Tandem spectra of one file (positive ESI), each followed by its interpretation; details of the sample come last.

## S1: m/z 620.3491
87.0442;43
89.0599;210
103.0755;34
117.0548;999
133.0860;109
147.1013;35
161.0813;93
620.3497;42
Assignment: Likely formula C26H50O15 ([M+NH4]+, ion C26H54NO15+). Likely class: Carboxylic acids and derivatives. Eluted at 5.9 min.
Structure candidates for C26H50O15 [M+NH4]+, most likely first: COC(=O)COCCOCCOCCOCCOCCOCCOCCOCCOCCOCCOCC(=O)OC, p=0.45; O=C(O)CCOCCOCCOCCOCCOCCOCCOCCOCCOCCOCCOCCC(=O)O, p=0.24; not listed, p=0.31
Peaks: m/z 620.3497 C26H54NO15+ precursor; m/z 161.0813 C7H13O4+; m/z 133.0860 C6H13O3+; m/z 117.0548 C5H9O3+; m/z 89.0599 C4H9O2+; m/z 87.0442 C4H7O2+

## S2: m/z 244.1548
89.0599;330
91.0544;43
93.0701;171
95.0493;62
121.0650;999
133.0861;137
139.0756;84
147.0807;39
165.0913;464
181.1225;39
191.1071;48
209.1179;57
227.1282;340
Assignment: Composition C12H22NO4+; not identified further. Likely class: Phenol ethers. Eluted at 5.9 min.
Peaks: m/z 227.1282 C12H19O4+ (NH3 lost); m/z 209.1179 C12H17O3+ (H2O + NH3 lost); m/z 191.1071 C12H15O2+ (2 H2O + NH3 lost); m/z 165.0913 C10H13O2+ (C2H9NO2 lost); m/z 139.0756 C8H11O2+ (C4H11NO2 lost); m/z 133.0861 C6H13O3+ (C6H9NO lost); m/z 121.0650 C8H9O+ (C4H13NO3 lost); m/z 95.0493 C6H7O+ (C6H15NO3 lost); m/z 93.0701 C7H9+ (C5H13NO4 lost); m/z 91.0544 C7H7+ (C5H15NO4 lost); m/z 89.0599 C4H9O2+ (C8H13NO2 lost)

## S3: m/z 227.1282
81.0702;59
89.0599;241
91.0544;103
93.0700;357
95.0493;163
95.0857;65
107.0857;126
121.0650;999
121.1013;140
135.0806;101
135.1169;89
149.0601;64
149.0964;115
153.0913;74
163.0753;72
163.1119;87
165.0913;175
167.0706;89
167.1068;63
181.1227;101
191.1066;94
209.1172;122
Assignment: Composition C12H19O4+; not identified further. Eluted at 5.9 min.
Peaks: m/z 209.1172 C12H17O3+ (H2O lost); m/z 191.1066 C12H15O2+ (2 H2O lost); m/z 181.1227 C11H17O2+ (CH2O2 lost); m/z 167.1068 C10H15O2+ (C2H4O2 lost); m/z 167.0706 C9H11O3+ (C3H8O lost); m/z 165.0913 C10H13O2+ (C2H6O2 lost); m/z 163.1119 C11H15O+ (CH2O2 + H2O lost); m/z 163.0753 C10H11O2+ (C2H8O2 lost); m/z 153.0913 C9H13O2+ (C3H6O2 lost); m/z 149.0964 C10H13O+ (C2H6O3 lost); m/z 149.0601 C9H9O2+ (C3H10O2 lost); m/z 135.1169 C10H15+ (C2H4O4 lost); m/z 135.0806 C9H11O+ (C3H8O3 lost); m/z 121.1013 C9H13+ (C3H6O4 lost); m/z 121.0650 C8H9O+ (C4H10O3 lost); m/z 107.0857 C8H11+ (C4H8O4 lost); m/z 95.0857 C7H11+ (C5H8O4 lost); m/z 95.0493 C6H7O+ (C6H12O3 lost); m/z 93.0700 C7H9+ (C5H10O4 lost); m/z 91.0544 C7H7+ (C5H12O4 lost); m/z 89.0599 C4H9O2+ (C8H10O2 lost); m/z 81.0702 C6H9+ (C6H10O4 lost)

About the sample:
Source given for the study: environmental samples
Instrument: Q Exactive
Material: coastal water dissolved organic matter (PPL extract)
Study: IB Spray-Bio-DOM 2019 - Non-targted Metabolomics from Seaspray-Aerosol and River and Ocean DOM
